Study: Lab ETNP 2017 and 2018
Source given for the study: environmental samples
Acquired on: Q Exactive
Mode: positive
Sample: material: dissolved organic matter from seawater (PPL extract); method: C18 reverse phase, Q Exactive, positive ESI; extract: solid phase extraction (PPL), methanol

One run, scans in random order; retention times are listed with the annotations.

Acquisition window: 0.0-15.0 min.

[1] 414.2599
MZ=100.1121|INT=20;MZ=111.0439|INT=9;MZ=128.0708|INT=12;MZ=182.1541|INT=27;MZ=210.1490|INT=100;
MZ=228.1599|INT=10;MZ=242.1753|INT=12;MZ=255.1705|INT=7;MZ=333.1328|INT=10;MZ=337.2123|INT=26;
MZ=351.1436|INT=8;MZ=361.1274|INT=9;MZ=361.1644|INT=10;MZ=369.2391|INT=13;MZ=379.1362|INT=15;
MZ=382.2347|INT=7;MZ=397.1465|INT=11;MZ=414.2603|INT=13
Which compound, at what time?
Assigned ions: 337.2123 C18H29N2O4+, 210.1490 C12H20NO2+, 182.1541 C11H20NO+, 100.1121 C6H14N+. C20H36N3O6+; most likely C20H35N3O6 as [M+H]+. No structure assigned. tR 5.5 min.

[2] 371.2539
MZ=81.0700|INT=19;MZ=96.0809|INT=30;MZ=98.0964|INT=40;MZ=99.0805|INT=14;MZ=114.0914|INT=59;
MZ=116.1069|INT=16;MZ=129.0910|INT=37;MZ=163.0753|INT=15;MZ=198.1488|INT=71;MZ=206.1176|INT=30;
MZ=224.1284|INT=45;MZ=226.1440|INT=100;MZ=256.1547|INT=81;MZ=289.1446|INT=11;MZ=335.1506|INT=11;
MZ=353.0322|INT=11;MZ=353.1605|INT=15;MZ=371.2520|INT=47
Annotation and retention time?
Main product ions: 256.1547 C13H22NO4+, 226.1440 C12H20NO3+, 198.1488 C11H20NO2+. C19H35N2O5+; most likely C19H34N2O5 as [M+H]+. No structure assigned. tR 5.7 min.

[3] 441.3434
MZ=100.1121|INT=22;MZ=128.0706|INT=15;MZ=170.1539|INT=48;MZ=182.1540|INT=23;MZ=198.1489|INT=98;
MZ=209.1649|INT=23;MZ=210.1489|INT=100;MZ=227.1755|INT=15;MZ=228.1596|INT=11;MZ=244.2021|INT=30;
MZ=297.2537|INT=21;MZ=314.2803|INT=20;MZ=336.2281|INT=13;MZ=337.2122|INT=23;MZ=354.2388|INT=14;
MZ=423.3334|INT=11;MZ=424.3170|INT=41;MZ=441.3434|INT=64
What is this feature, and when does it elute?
Fragment formulas: 210.1489 C12H20NO2+, 198.1489 C11H20NO2+, 170.1539 C10H20NO+. C23H45N4O4+; most likely C23H44N4O4 as [M+H]+. No structure assigned. tR 5.9 min.

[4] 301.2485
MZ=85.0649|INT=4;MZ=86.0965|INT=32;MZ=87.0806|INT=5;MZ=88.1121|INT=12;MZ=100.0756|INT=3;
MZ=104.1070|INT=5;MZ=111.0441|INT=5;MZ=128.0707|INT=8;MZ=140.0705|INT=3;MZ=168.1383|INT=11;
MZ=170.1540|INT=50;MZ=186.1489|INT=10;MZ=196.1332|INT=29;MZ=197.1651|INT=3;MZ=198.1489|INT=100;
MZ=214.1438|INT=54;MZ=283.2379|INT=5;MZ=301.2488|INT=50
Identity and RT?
Fragments: 214.1438 C11H20NO3+, 198.1489 C11H20NO2+. C16H33N2O3+; most likely C16H32N2O3 as [M+H]+. No structure assigned. Class: Fatty Acyls. tR 5.6 min.
Ranked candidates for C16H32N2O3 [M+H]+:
CCCCCNC(=O)CCCCC(=O)NCCCCCO (in silico): 18%
other: 82%

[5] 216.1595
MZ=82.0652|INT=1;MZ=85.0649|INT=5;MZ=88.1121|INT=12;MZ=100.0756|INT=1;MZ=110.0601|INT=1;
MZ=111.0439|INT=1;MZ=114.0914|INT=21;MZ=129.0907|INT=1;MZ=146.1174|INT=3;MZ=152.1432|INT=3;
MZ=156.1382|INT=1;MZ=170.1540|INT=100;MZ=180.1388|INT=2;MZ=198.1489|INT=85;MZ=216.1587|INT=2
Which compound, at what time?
C11H22NO3+; most likely C11H21NO3 as [M+H]+. No structure assigned. tR 5.7 min.
Ranked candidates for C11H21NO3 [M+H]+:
6-oxo-6-(pentylamino)hexanoic acid, CCCCCNC(=O)CCCCC(=O)O: 39%
6-(3-methylbutylamino)-6-oxohexanoic acid, CC(C)CCNC(=O)CCCCC(=O)O: 19%
6-(2-methylbutylamino)-6-oxohexanoic acid, CCC(C)CNC(=O)CCCCC(=O)O: 9%
other: 33%

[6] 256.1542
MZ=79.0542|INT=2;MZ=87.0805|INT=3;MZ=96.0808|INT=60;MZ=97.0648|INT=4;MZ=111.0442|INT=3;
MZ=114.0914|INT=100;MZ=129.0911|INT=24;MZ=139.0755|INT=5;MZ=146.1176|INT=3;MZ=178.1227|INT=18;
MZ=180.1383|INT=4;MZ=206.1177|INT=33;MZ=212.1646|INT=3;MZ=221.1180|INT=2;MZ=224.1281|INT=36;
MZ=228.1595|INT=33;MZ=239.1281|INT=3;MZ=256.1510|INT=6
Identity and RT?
Peaks explained: 114.0914 C6H12NO+, 96.0808 C6H10N+. Composition C13H22NO4+; not identified further. Class: Fatty Acyls. tR 6.1 min.

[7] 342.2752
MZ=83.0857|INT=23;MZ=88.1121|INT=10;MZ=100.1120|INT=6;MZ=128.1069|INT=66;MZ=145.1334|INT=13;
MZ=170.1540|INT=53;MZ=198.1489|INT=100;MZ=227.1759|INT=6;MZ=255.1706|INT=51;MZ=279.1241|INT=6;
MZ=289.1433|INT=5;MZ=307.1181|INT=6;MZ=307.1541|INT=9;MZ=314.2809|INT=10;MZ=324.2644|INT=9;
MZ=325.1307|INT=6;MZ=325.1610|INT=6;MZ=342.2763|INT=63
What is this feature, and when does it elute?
Fragments: 255.1706 C13H23N2O3+, 198.1489 C11H20NO2+, 170.1540 C10H20NO+, 128.1069 C7H14NO+. C18H36N3O3+; most likely C18H35N3O3 as [M+H]+. No structure assigned. Class: Carboxylic acids and derivatives. tR 6.0 min.

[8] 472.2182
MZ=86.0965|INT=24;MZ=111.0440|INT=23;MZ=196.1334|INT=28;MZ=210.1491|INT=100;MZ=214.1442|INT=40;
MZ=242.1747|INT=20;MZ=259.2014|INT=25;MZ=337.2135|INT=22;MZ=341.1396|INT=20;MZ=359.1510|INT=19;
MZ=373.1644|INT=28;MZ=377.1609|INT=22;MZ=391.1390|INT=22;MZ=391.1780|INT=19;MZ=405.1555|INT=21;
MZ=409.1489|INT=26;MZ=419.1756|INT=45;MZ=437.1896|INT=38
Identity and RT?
Fragment formulas: 214.1442 C11H20NO3+, 210.1491 C12H20NO2+. Composition C22H34NO10+; not identified further. tR 5.4 min.

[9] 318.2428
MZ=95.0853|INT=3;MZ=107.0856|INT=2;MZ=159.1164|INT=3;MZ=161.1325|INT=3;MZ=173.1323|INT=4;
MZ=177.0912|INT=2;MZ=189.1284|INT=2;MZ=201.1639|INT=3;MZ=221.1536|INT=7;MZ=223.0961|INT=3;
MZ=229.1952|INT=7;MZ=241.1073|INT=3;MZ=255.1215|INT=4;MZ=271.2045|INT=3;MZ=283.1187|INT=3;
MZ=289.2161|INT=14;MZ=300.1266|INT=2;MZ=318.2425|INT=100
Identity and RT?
Main product ions: 289.2161 C19H29O2+, 229.1952 C17H25+. C20H32NO2+; most likely C20H31NO2 as [M+H]+. No structure assigned. tR 5.4 min.

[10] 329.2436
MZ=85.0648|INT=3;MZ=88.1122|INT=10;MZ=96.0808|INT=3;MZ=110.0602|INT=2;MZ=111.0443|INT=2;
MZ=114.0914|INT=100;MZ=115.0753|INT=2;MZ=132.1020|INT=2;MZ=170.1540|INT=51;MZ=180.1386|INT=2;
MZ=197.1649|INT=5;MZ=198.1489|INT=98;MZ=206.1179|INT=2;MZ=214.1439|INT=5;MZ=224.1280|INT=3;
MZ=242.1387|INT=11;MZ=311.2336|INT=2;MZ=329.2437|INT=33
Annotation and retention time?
Fragments: 198.1489 C11H20NO2+, 114.0914 C6H12NO+. C17H33N2O4+; most likely C17H32N2O4 as [M+H]+. No structure assigned. Class: Fatty Acyls. tR 6.1 min.
Ranked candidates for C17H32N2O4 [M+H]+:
CCCCCNC(=O)CCCCC(=O)NCCCCCC(=O)O (in silico): 21%
other: 79%

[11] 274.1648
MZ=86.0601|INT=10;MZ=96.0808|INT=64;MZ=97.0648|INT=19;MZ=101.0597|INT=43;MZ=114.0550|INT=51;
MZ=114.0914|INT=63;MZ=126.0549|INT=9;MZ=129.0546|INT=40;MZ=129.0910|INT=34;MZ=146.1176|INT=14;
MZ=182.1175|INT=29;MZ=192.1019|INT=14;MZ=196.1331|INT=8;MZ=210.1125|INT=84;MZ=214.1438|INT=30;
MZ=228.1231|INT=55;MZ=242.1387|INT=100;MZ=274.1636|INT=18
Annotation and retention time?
Fragments: 242.1387 C12H20NO4+, 210.1125 C11H16NO3+, 96.0808 C6H10N+. Composition C13H24NO5+; not identified further. Class: Fatty Acyls. tR 5.6 min.

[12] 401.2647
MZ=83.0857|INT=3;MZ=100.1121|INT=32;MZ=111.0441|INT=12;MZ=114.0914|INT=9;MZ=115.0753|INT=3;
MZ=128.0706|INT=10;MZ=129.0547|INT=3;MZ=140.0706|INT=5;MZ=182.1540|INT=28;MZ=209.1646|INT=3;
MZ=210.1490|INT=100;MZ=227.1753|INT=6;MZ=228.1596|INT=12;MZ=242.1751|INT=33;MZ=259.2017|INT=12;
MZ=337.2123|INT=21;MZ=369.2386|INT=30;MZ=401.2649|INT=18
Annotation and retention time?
Fragments: 242.1751 C13H24NO3+, 210.1490 C12H20NO2+. C20H37N2O6+; most likely C20H36N2O6 as [M+H]+. No structure assigned. Class: Fatty Acyls. tR 6.4 min.
Ranked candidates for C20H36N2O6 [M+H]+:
COC(=O)CCCCC(=O)NCCCCCCNC(=O)CCCCC(=O)OC: 24%
O=C(O)CCCCCC(=O)NCCCCCCNC(=O)CCCCCC(=O)O: 3%
other: 73%
